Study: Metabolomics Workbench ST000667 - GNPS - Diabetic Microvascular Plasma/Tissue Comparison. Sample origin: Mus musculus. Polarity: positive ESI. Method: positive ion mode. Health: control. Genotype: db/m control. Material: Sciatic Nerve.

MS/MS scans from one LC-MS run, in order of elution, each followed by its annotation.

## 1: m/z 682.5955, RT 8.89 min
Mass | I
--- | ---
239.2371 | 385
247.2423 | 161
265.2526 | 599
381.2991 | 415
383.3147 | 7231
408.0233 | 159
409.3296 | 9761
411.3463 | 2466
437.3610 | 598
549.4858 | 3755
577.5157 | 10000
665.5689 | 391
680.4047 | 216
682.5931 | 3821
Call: Lipid: TG 38:1 (C41H76O6, [M+NH4]+).
Peak assignments: 682.5931 C41H80NO6+ precursor; 577.5157 C37H69O4+ (C4H11NO2 lost); 549.4858 C35H65O4+ (C6H15NO2 lost); 437.3610 C27H49O4+; 411.3463 C25H47O4+; 409.3296 C25H45O4+; 383.3147 C23H43O4+; 381.2991 C23H41O4+; 265.2526 C18H33O+

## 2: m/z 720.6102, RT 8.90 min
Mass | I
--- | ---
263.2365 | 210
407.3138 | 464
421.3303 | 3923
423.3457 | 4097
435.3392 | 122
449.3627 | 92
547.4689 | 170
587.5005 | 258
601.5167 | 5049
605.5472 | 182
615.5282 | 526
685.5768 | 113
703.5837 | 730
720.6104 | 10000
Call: Ion C44H82NO6+, likely [M+NH4]+ of C44H78O6; structure open. Likely class: Glycerolipids. (p = 0.98).
Peak assignments: 720.6104 C44H82NO6+ precursor; 703.5837 C44H79O6+ (NH3 lost); 601.5167 C39H69O4+ (C5H13NO2 lost); 587.5005 C38H67O4+ (C6H15NO2 lost); 423.3457 C26H47O4+; 421.3303 C26H45O4+; 407.3138 C25H43O4+; 263.2365 C18H31O+

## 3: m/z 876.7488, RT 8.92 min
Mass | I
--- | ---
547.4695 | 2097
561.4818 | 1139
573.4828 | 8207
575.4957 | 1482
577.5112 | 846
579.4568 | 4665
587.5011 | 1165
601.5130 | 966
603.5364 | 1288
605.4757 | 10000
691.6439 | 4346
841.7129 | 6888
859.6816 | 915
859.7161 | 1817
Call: Unknown.

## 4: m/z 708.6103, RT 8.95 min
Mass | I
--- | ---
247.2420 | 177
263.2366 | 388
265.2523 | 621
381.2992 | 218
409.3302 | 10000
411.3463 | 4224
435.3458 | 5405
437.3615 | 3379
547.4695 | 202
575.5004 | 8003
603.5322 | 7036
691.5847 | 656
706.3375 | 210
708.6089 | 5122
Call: Level 3: TG 40:2 | C43H78O6 | [M+NH4]+. Sum composition; the individual chains are not resolved.
Peak assignments: 708.6089 C43H82NO6+ precursor; 691.5847 C43H79O6+ (NH3 lost); 603.5322 C39H71O4+ (C4H11NO2 lost); 575.5004 C37H67O4+ (C6H15NO2 lost); 437.3615 C27H49O4+; 435.3458 C27H47O4+; 411.3463 C25H47O4+; 409.3302 C25H45O4+; 265.2523 C18H33O+

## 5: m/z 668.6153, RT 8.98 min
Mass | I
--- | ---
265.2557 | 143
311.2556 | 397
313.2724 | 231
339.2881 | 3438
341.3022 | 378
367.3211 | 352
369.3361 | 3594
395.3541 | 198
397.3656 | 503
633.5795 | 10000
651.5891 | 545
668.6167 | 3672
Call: diacylglycerol; DG 18:1_20:0; C41H78O5; [M+NH4]+.
Peak assignments: 668.6167 C41H82NO5+ precursor; 651.5891 C41H79O5+ (NH3 lost); 633.5795 C41H77O4+ (H2O + NH3 lost); 397.3656 C25H49O3+; 369.3361 C23H45O3+; 339.2881 C21H39O3+

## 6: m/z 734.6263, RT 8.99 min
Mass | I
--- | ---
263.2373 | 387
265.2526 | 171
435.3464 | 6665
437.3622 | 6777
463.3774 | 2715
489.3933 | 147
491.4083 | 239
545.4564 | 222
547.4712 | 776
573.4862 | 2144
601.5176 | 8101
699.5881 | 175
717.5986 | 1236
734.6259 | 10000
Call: Lipid: TG 42:3 (C45H80O6, [M+NH4]+). Sum composition; the individual chains are not resolved.
Peak assignments: 734.6259 C45H84NO6+ precursor; 717.5986 C45H81O6+ (NH3 lost); 601.5176 C39H69O4+ (C6H15NO2 lost); 573.4862 C37H65O4+ (C8H19NO2 lost); 547.4712 C35H63O4+ (C10H21NO2 lost); 463.3774 C29H51O4+; 437.3622 C27H49O4+; 435.3464 C27H47O4+; 263.2373 C18H31O+

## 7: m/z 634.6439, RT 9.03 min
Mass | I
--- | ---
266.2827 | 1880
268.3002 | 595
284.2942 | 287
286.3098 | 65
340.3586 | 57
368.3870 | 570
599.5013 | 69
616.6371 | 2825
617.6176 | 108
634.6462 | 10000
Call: Ion formula C42H84NO2+; adduct and structure open. (p = 1.00).
Peak assignments: 634.6462 C42H84NO2+ precursor; 616.6371 C42H82NO+ (H2O lost); 368.3870 C24H50NO+; 284.2942 C18H38NO+; 268.3002 C18H38N+; 266.2827 C18H36N+

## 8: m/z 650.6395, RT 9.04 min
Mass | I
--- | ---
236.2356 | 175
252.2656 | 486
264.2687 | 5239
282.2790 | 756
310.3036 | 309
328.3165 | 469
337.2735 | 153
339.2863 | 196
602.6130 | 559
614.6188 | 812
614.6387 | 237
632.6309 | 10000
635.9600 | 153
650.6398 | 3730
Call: Fragments are those of a ceramide. Mass fits Cer 18:1;O2/24:0, C42H83NO3, as [M+H]+.
Peak assignments: 650.6398 C42H84NO3+ precursor; 632.6309 C42H82NO2+ (H2O lost); 282.2790 C18H36NO+; 264.2687 C18H34N+

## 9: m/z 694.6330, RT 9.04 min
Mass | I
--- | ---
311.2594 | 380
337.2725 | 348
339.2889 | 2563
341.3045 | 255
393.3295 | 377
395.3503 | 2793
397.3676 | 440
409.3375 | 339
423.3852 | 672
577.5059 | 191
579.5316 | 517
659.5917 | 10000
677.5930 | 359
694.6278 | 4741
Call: Head-group and chain ions give diacylglycerol: DG 18:1_22:1, C43H80O5, [M+NH4]+.
Peak assignments: 694.6278 C43H84NO5+ precursor; 579.5316 C37H71O4+ (C6H13NO lost); 423.3852 C27H51O3+; 397.3676 C25H49O3+; 395.3503 C25H47O3+; 339.2889 C21H39O3+

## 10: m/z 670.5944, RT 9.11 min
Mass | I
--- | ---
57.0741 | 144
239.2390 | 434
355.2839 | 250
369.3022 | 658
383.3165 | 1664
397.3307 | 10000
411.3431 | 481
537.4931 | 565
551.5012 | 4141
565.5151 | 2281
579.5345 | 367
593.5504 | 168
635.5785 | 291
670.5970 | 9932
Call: Level 3: TG 37:0 | C40H76O6 | [M+NH4]+.
Peak assignments: 670.5970 C40H80NO6+ precursor; 551.5012 C35H67O4+ (C5H13NO2 lost); 397.3307 C24H45O4+; 383.3165 C23H43O4+; 369.3022 C22H41O4+

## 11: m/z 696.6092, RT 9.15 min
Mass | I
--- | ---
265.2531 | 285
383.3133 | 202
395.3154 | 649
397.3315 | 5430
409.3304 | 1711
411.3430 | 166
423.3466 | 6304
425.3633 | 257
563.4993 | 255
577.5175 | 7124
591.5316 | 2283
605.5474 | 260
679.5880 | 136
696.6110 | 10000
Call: Level 3: TG 39:1 | C42H78O6 | [M+NH4]+. Only the total of carbons and double bonds is known.
Peak assignments: 696.6110 C42H82NO6+ precursor; 591.5316 C38H71O4+ (C4H11NO2 lost); 577.5175 C37H69O4+ (C5H13NO2 lost); 423.3466 C26H47O4+; 409.3304 C25H45O4+; 397.3315 C24H45O4+; 395.3154 C24H43O4+

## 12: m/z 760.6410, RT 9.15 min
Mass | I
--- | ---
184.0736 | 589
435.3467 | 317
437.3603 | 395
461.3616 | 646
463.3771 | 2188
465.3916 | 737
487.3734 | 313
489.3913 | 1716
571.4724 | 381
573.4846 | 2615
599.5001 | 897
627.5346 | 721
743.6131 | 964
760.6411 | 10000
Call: triacylglycerol; TG 44:4; C47H82O6; [M+NH4]+.
Peak assignments: 760.6411 C47H86NO6+ precursor; 627.5346 C41H71O4+ (C6H15NO2 lost); 599.5001 C39H67O4+ (C8H19NO2 lost); 573.4846 C37H65O4+ (C10H21NO2 lost); 571.4724 C37H63O4+ (C10H23NO2 lost); 489.3913 C31H53O4+; 465.3916 C29H53O4+; 463.3771 C29H51O4+; 461.3616 C29H49O4+; 437.3603 C27H49O4+; 435.3467 C27H47O4+

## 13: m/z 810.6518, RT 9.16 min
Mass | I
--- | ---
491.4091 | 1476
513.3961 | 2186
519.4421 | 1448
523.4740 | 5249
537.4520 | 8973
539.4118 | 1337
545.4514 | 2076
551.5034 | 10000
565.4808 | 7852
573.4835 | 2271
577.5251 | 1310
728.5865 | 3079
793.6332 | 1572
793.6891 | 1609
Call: Ion formula C51H88NO6+; adduct and structure open. Likely class: Glycerolipids. (p = 0.97).
Peak assignments: 793.6332 C51H85O6+ (NH3 lost); 728.5865 C45H78NO6+ (C6H10 lost); 577.5251 C40H67NO+•; 565.4808 C35H65O5+; 551.5034 C35H67O4+; 539.4118 C35H55O4+; 537.4520 C33H61O5+; 523.4740 C33H63O4+; 519.4421 C33H59O4+; 513.3961 C33H53O4+; 491.4091 C31H55O4+

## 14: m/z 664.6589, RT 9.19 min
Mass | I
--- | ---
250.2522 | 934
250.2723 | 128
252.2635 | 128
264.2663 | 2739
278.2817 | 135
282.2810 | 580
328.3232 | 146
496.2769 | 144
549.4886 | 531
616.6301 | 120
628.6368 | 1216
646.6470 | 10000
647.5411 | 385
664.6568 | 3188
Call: Ion C43H86NO3+, likely [M+H]+ of C43H85NO3; structure open. Likely class: Sphingolipids. (p = 0.96).
Peak assignments: 664.6568 C43H86NO3+ precursor; 646.6470 C43H84NO2+ (H2O lost); 628.6368 C43H82NO+ (2 H2O lost); 282.2810 C18H36NO+; 250.2522 C17H32N+

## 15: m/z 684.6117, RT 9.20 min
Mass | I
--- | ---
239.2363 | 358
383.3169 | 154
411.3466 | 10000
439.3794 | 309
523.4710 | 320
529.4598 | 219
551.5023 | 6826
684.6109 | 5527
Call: Lipid: TG 38:0 (C41H78O6, [M+NH4]+).
Peak assignments: 684.6109 C41H82NO6+ precursor; 551.5023 C35H67O4+ (C6H15NO2 lost); 411.3466 C25H47O4+

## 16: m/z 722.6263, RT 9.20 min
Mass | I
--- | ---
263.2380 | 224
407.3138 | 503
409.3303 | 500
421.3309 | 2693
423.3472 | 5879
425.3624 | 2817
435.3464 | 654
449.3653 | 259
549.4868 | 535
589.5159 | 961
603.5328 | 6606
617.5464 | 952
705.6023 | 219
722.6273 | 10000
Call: Lipid: TG 41:2 (C44H80O6, [M+NH4]+).
Peak assignments: 722.6273 C44H84NO6+ precursor; 617.5464 C40H73O4+ (C4H11NO2 lost); 603.5328 C39H71O4+ (C5H13NO2 lost); 589.5159 C38H69O4+ (C6H15NO2 lost); 549.4868 C35H65O4+ (C9H19NO2 lost); 435.3464 C27H47O4+; 425.3624 C26H49O4+; 423.3472 C26H47O4+; 421.3309 C26H45O4+; 409.3303 C25H45O4+; 407.3138 C25H43O4+

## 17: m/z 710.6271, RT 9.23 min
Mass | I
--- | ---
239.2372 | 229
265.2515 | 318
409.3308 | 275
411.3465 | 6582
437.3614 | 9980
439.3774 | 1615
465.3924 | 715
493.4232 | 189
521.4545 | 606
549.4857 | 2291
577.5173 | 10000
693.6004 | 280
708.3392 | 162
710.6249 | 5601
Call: Level 3: TG 40:1 | C43H80O6 | [M+NH4]+.
Peak assignments: 710.6249 C43H84NO6+ precursor; 577.5173 C37H69O4+ (C6H15NO2 lost); 549.4857 C35H65O4+ (C8H19NO2 lost); 521.4545 C33H61O4+ (C10H23NO2 lost); 465.3924 C29H53O4+; 439.3774 C27H51O4+; 437.3614 C27H49O4+; 411.3465 C25H47O4+

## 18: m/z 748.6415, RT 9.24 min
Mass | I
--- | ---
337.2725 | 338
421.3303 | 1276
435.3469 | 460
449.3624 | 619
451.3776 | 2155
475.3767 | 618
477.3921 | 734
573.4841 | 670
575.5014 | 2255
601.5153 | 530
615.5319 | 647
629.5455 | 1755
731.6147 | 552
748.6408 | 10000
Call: [M+NH4]+ of TG 43:3, C46H82O6 (rule-based lipid annotation).
Peak assignments: 748.6408 C46H86NO6+ precursor; 731.6147 C46H83O6+ (NH3 lost); 615.5319 C40H71O4+ (C6H15NO2 lost); 601.5153 C39H69O4+ (C7H17NO2 lost); 575.5014 C37H67O4+ (C9H19NO2 lost); 573.4841 C37H65O4+ (C9H21NO2 lost); 477.3921 C30H53O4+; 475.3767 C30H51O4+; 451.3776 C28H51O4+; 449.3624 C28H49O4+; 435.3469 C27H47O4+; 421.3303 C26H45O4+; 337.2725 C21H37O3+

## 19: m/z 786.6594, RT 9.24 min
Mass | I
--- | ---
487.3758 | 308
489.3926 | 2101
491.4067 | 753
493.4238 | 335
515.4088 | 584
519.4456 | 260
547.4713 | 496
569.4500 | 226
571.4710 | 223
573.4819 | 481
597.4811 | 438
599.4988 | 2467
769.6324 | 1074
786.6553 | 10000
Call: triacylglycerol; TG 46:5; C49H84O6; [M+NH4]+.
Peak assignments: 786.6553 C49H88NO6+ precursor; 769.6324 C49H85O6+ (NH3 lost); 571.4710 C37H63O4+; 547.4713 C35H63O4+; 515.4088 C33H55O4+; 493.4238 C31H57O4+; 491.4067 C31H55O4+; 489.3926 C31H53O4+; 487.3758 C31H51O4+

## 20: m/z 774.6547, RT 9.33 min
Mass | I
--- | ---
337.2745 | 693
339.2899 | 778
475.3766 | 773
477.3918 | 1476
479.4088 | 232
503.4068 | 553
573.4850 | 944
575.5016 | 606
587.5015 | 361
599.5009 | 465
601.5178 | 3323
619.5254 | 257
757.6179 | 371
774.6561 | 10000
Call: triacylglycerol; TG 45:4; C48H84O6; [M+NH4]+.
Peak assignments: 774.6561 C48H88NO6+ precursor; 601.5178 C39H69O4+ (C9H19NO2 lost); 599.5009 C39H67O4+ (C9H21NO2 lost); 587.5015 C38H67O4+ (C10H21NO2 lost); 575.5016 C37H67O4+ (C11H21NO2 lost); 573.4850 C37H65O4+; 503.4068 C32H55O4+; 479.4088 C30H55O4+; 477.3918 C30H53O4+; 475.3766 C30H51O4+; 339.2899 C21H39O3+; 337.2745 C21H37O3+

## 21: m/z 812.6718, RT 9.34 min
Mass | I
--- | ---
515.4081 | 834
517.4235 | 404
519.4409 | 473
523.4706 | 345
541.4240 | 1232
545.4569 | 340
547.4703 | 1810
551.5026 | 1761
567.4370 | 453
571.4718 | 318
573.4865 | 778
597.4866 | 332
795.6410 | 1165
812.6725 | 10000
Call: Ion formula C51H90NO6+; adduct and structure open. Likely class: Glycerolipids. (p = 0.94).
Peak assignments: 812.6725 C51H90NO6+ precursor; 597.4866 C39H65O4+; 573.4865 C37H65O4+; 571.4718 C37H63O4+; 551.5026 C35H67O4+; 547.4703 C35H63O4+; 545.4569 C35H61O4+; 541.4240 C35H57O4+; 523.4706 C33H63O4+; 519.4409 C33H59O4+; 517.4235 C33H57O4+; 515.4081 C33H55O4+

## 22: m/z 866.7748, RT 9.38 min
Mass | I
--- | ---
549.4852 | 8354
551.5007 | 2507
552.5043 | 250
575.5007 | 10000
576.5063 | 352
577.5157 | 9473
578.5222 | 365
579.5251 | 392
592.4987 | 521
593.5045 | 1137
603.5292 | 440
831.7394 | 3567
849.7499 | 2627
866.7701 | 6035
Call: Formula only (level 4): C53H100O7, [M+NH4]+.
Peak assignments: 849.7499 C53H101O7+ (NH3 lost); 831.7394 C53H99O6+ (H2O + NH3 lost); 593.5045 C36H67NO5+•; 577.5157 C37H69O4+; 551.5007 C35H67O4+; 549.4852 C35H65O4+

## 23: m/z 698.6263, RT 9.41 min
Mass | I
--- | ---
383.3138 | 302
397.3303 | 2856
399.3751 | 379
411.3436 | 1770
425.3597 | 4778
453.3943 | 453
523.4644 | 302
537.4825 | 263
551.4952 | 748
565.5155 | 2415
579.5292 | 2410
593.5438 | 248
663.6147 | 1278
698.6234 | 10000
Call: Precursor ion composition C42H84NO6+; no structure assigned.
Peak assignments: 698.6234 C42H84NO6+ precursor; 565.5155 C36H69O4+ (C6H15NO2 lost); 453.3943 C28H53O4+; 425.3597 C26H49O4+; 397.3303 C24H45O4+; 383.3138 C23H43O4+

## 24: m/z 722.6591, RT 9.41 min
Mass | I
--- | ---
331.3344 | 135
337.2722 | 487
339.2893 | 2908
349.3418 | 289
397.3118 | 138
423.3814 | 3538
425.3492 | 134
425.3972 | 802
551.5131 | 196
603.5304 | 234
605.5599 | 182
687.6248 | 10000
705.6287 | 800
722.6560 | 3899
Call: Lipid: DG 18:1_24:1 (C45H84O5, [M+NH4]+).
Peak assignments: 687.6248 C45H83O4+ (H2O + NH3 lost); 425.3972 C27H53O3+; 423.3814 C27H51O3+; 339.2893 C21H39O3+; 337.2722 C21H37O3+

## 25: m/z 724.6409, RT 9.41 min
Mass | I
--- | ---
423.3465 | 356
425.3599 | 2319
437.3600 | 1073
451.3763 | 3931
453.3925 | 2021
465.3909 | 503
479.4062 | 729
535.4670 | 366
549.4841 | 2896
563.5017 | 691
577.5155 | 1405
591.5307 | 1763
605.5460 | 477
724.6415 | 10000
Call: [M+NH4]+ of TG 41:1, C44H82O6 (rule-based lipid annotation).
Peak assignments: 724.6415 C44H86NO6+ precursor; 577.5155 C37H69O4+ (C7H17NO2 lost); 563.5017 C36H67O4+ (C8H19NO2 lost); 549.4841 C35H65O4+ (C9H21NO2 lost); 465.3909 C29H53O4+; 453.3925 C28H53O4+; 451.3763 C28H51O4+; 437.3600 C27H49O4+; 425.3599 C26H49O4+; 423.3465 C26H47O4+

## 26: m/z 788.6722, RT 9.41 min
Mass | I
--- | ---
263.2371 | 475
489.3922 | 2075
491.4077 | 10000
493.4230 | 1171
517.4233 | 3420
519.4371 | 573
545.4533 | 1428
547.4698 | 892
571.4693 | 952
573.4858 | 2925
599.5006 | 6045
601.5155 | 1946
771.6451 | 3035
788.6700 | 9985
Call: Level 3: TG 46:4 | C49H86O6 | [M+NH4]+. Only the total of carbons and double bonds is known.
Peak assignments: 788.6700 C49H90NO6+ precursor; 771.6451 C49H87O6+ (NH3 lost); 601.5155 C39H69O4+ (C10H21NO2 lost); 599.5006 C39H67O4+ (C10H23NO2 lost); 573.4858 C37H65O4+; 571.4693 C37H63O4+; 547.4698 C35H63O4+; 545.4533 C35H61O4+; 517.4233 C33H57O4+; 493.4230 C31H57O4+; 491.4077 C31H55O4+; 489.3922 C31H53O4+; 263.2371 C18H31O+

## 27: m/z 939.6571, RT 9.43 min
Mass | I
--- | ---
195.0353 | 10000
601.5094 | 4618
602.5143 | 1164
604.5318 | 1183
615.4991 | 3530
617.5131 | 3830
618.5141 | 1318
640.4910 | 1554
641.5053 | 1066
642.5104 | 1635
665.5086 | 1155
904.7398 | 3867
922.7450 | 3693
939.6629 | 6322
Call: Unknown.

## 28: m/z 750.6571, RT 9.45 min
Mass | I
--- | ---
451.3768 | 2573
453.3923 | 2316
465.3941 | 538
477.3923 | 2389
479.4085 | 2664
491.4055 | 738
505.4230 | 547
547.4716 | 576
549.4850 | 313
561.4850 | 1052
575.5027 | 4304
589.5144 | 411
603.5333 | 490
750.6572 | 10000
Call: Lipid: TG 43:2 (C46H84O6, [M+NH4]+). Only the total of carbons and double bonds is known.
Peak assignments: 750.6572 C46H88NO6+ precursor; 603.5333 C39H71O4+ (C7H17NO2 lost); 575.5027 C37H67O4+ (C9H21NO2 lost); 561.4850 C36H65O4+ (C10H23NO2 lost); 549.4850 C35H65O4+; 547.4716 C35H63O4+; 505.4230 C32H57O4+; 479.4085 C30H55O4+; 477.3923 C30H53O4+; 465.3941 C29H53O4+; 453.3923 C28H53O4+; 451.3768 C28H51O4+

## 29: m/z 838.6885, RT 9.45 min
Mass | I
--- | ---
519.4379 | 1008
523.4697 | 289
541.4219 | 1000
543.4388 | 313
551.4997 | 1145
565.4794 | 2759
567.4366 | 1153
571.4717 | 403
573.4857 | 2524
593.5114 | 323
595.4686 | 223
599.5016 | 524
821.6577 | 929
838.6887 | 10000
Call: Ion formula C53H92NO6+; adduct and structure open. (p = 0.92).
Peak assignments: 838.6887 C53H92NO6+ precursor; 599.5016 C39H67O4+; 595.4686 C39H63O4+; 593.5114 C37H69O5+; 573.4857 C37H65O4+; 571.4717 C37H63O4+; 565.4794 C35H65O5+; 551.4997 C35H67O4+; 543.4388 C35H59O4+; 541.4219 C35H57O4+; 523.4697 C33H63O4+; 519.4379 C33H59O4+

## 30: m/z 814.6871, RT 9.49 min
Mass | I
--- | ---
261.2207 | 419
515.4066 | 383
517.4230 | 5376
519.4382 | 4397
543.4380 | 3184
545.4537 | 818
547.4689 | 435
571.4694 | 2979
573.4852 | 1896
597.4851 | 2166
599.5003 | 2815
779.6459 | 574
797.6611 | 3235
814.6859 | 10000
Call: triacylglycerol; TG 48:5; C51H88O6; [M+NH4]+.
Peak assignments: 814.6859 C51H92NO6+ precursor; 797.6611 C51H89O6+ (NH3 lost); 599.5003 C39H67O4+; 597.4851 C39H65O4+; 573.4852 C37H65O4+; 571.4694 C37H63O4+; 547.4689 C35H63O4+; 545.4537 C35H61O4+; 543.4380 C35H59O4+; 519.4382 C33H59O4+; 517.4230 C33H57O4+; 515.4066 C33H55O4+; 261.2207 C18H29O+

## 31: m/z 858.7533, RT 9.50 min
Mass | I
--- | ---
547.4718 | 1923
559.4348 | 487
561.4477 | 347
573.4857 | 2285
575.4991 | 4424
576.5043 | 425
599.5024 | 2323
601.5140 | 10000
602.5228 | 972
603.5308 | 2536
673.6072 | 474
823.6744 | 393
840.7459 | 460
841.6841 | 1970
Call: Level 3: TG 51:4 | C54H96O6 | [M+NH4]+.
Peak assignments: 840.7459 C54H98NO5+ (H2O lost); 603.5308 C39H71O4+; 599.5024 C39H67O4+; 573.4857 C37H65O4+; 559.4348 C35H59O5+; 547.4718 C35H63O4+

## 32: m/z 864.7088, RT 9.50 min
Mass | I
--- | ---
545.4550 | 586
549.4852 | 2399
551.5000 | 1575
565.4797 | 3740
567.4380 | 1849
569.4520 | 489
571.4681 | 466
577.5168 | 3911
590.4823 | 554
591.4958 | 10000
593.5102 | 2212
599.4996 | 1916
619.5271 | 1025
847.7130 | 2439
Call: Tentative composition C55H94NO6+.
Peak assignments: 619.5271 C39H71O5+; 599.4996 C39H67O4+; 593.5102 C37H69O5+; 591.4958 C37H67O5+; 577.5168 C37H69O4+; 567.4380 C37H59O4+; 565.4797 C35H65O5+; 551.5000 C35H67O4+; 549.4852 C35H65O4+; 545.4550 C35H61O4+

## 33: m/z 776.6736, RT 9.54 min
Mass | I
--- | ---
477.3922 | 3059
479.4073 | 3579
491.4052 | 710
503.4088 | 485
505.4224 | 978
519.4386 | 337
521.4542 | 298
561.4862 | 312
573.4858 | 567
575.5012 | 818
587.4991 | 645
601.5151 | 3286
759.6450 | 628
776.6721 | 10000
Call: Level 3: TG 45:3 | C48H86O6 | [M+NH4]+.
Peak assignments: 776.6721 C48H90NO6+ precursor; 759.6450 C48H87O6+ (NH3 lost); 601.5151 C39H69O4+ (C9H21NO2 lost); 575.5012 C37H67O4+; 573.4858 C37H65O4+; 561.4862 C36H65O4+; 521.4542 C33H61O4+; 519.4386 C33H59O4+; 505.4224 C32H57O4+; 503.4088 C32H55O4+; 479.4073 C30H55O4+; 477.3922 C30H53O4+
